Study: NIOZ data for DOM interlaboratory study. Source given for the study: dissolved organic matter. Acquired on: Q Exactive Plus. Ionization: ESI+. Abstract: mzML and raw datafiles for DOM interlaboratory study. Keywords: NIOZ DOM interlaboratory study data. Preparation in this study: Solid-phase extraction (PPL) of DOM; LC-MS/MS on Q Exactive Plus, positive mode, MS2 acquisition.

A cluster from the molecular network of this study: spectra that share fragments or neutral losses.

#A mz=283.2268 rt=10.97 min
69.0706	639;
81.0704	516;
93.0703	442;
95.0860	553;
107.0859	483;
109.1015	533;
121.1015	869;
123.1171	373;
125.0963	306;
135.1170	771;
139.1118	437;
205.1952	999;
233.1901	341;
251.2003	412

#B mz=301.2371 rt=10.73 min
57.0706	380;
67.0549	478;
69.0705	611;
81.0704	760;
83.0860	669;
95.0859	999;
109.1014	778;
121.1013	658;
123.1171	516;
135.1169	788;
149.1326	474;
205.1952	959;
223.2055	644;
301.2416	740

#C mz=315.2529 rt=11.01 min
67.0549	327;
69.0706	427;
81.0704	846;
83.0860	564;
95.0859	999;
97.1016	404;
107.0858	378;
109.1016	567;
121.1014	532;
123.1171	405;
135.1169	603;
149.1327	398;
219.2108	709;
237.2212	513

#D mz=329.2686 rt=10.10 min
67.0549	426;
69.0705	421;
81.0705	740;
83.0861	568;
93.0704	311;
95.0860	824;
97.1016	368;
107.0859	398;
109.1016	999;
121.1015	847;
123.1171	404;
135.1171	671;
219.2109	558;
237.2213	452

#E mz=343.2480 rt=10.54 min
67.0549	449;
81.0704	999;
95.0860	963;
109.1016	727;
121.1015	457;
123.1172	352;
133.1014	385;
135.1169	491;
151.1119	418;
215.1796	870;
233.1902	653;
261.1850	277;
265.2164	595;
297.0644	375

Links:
C vs B: delta m/z 14.0158, +CH2
D vs C: delta m/z 14.0157, +CH2
B vs A: delta m/z 18.0103, +H2O
E vs B: delta m/z 42.0109, +C2H2O

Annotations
C: Peaks explained: 95.0859 C7H11+, 81.0704 C6H9+. Level 3: C18H34O4 | [M+H]+ | FA 18:1;O2 or isomer. Compound class: fatty acid.
B: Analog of MG 16:1; mass difference -28.0313, -C2H4. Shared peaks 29, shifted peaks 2. Ion C17H33O4+, neutral C17H32O4. Likely change: C2H4 fewer (chain two carbons shorter). The formula is firmer than the structure.
D: Assigned ions: 121.1015 C9H13+, 109.1016 C8H13+, 95.0860 C7H11+, 81.0705 C6H9+. Likely formula C19H36O4 ([M+H]+, ion C19H37O4+). (p = 0.78)
A: The ion is C17H31O3+.
E: Fragments: 265.2164 C17H29O2+, 233.1902 C16H25O+, 215.1796 C16H23+, 109.1016 C8H13+, 95.0860 C7H11+, 81.0704 C6H9+. Likely formula C19H34O5 ([M+H]+, ion C19H35O5+). (p = 0.93)
